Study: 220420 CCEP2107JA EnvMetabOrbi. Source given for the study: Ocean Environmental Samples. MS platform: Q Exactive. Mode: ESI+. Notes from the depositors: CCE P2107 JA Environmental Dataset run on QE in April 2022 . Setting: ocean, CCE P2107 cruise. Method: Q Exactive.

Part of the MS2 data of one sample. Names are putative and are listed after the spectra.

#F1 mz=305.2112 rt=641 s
Very strong (50-100%) | 149.0963 [C10H13O+ (loss of C9H16O2)] 305.2123 [C19H29O3+ precursor]
Strong (15-50%) | 163.1119 [C11H15O+ (loss of C8H14O2)]
Medium (4-15%) | 93.0701 [C7H9+] 95.0855 [C7H11+] 109.0650 [C7H9O+ (loss of C12H20O2)] 109.1013 [C8H13+ (loss of C11H16O3)] 135.0806 [C9H11O+ (loss of C10H18O2)] 137.0961 [C9H13O+ (loss of C10H16O2)] 287.2382
#F2 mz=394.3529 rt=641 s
Very strong (50-100%) | 89.0598 133.0860 195.1229 [C8H19O5+ (loss of C13H29N)] 377.3267 [C21H45O5+ (loss of NH3)]
Strong (15-50%) | 85.1014 [C6H13+]
Medium (4-15%) | 85.0649 [C5H9O+] 107.0706 [C4H11O3+] 113.0963 [C7H13O+] 151.0966 [C6H15O4+] 177.1125
#F3 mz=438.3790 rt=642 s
Very strong (50-100%) | 89.0599 133.0860
Strong (15-50%) | 85.1014 [C6H13+] 149.0235 239.1492 [C10H23O6+ (loss of C13H29N)] 421.3528 [C23H49O6+ (loss of NH3)]
Medium (4-15%) | 125.0965 [C8H13O+] 143.1068 [C8H15O2+] 177.1123 195.1229 [C8H19O5+]
#F4 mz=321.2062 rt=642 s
Very strong (50-100%) | 163.0755 [C10H11O2+ (loss of C9H18O2)] 233.1539 [C15H21O2+ (loss of C4H8O2)] 289.1801 [C18H25O3+ (loss of CH4O)]
Strong (15-50%) | 97.1013 [C7H13+] 107.0857 [C8H11+] 125.0962 [C8H13O+ (loss of C11H16O3)] 135.0806 [C9H11O+ (loss of C10H18O3)] 153.0912 [C9H13O2+ (loss of C10H16O2)] 203.1279 [C10H19O4+ (loss of C9H10)] 321.2060 [C19H29O4+ precursor]
#F5 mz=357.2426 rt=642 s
Very strong (50-100%) | 97.0649 [C6H9O+]
Strong (15-50%) | 79.0545 [C6H7+] 81.0701 [C6H9+] 91.0543 [C7H7+] 93.0700 [C7H9+] 105.0700 [C8H9+] 117.0700 [C9H9+] 119.0857 [C9H11+] 131.0857 [C10H11+] 169.1013 [C13H13+ (loss of C10H20O3)]
#F6 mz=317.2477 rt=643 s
Very strong (50-100%) | 299.2370 [C21H31O+ (loss of H2O)]
Strong (15-50%) | 93.0700 [C7H9+] 135.1168 [C10H15+ (loss of C11H18O2)] 191.1429 [C13H19O+ (loss of C8H14O)] 317.2485 [C21H33O2+ precursor]
Medium (4-15%) | 105.0702 [C8H9+] 107.0857 [C8H11+] 135.0804 [C9H11O+ (loss of C12H22O)] 149.0967 [C10H13O+ (loss of C11H20O)] 299.2041
#F7 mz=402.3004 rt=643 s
Very strong (50-100%) | 97.0650 [C6H9O+]
Strong (15-50%) | 81.0701 [C6H9+] 91.0542 [C7H7+] 93.0700 [C7H9+] 109.0647 [C7H9O+] 117.0702 [C9H9+] 119.0855 [C9H11+] 125.0964 [C8H13O+] 129.0697 [C10H9+] 169.1014 [C13H13+]
#F8 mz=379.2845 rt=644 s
Very strong (50-100%) | 347.2586 [C22H35O3+ (loss of CH4O)]
Strong (15-50%) | 177.1276 [C12H17O+]
Medium (4-15%) | 81.0702 [C6H9+] 93.0700 [C7H9+] 107.0857 [C8H11+] 121.1013 135.0805 [C9H11O+] 147.1169 [C11H15+] 209.1540 [C13H21O2+ (loss of C10H18O2)] 379.2844 [C23H39O4+ precursor]

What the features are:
F1 (305.2112): Composition C19H29O3+; not identified further. Confidence 1.00.
F2 (394.3529): Likely formula C21H44O5 ([M+NH4]+, ion C21H48NO5+). Class: Organooxygen compounds. Confidence 0.92.
Candidates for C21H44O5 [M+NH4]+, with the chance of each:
- 2-[2-[2-(2-tridecoxyethoxy)ethoxy]ethoxy]ethanol, CCCCCCCCCCCCCOCCOCCOCCOCCO, p=0.13
- 2-[2-[2-(2-tridecan-7-yloxyethoxy)ethoxy]ethoxy]ethanol, CCCCCCC(CCCCCC)OCCOCCOCCOCCO, p=0.06
- CCCCCCCCCCCC(C)OCCOCCOCCOCCO (in silico), p=0.04
- not listed, p=0.77
F3 (438.3790): Likely formula C23H48O6 ([M+NH4]+, ion C23H52NO6+). Class: Organooxygen compounds.
Candidates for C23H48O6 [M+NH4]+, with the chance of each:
- 2-[2-[2-[2-(2-tridecoxyethoxy)ethoxy]ethoxy]ethoxy]ethanol, CCCCCCCCCCCCCOCCOCCOCCOCCOCCO, p=0.30
- not listed, p=0.70
F4 (321.2062): Likely formula C19H28O4 ([M+H]+, ion C19H29O4+).
F5 (357.2426): Composition C23H33O3+; not identified further. Class: Steroids and steroid derivatives.
F6 (317.2477): Likely formula C21H32O2 ([M+H]+, ion C21H33O2+). Confidence 0.96.
F7 (402.3004): Composition C25H40NO3+; not identified further. Confidence 0.97.
F8 (379.2845): Composition C23H39O4+; not identified further. Confidence 0.99.
